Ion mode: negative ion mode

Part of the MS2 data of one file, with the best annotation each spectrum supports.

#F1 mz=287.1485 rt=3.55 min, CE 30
strong (>30%): 59.0116 227.1265 [C12H19O4-] 287.1480 [C14H23O6- (precursor)]
medium (5-30%): 269.1379 [C14H21O5-]
The ion is C14H23O6-. Estimated probability 1.00.

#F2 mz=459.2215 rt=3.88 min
strong (>30%): 413.2153 [C21H33O8-] 459.2216 [C22H35O10- (precursor)]
medium (5-30%): 414.2180
weak (<5%): 415.2198
The ion is C22H35O10-. Estimated probability 0.94.
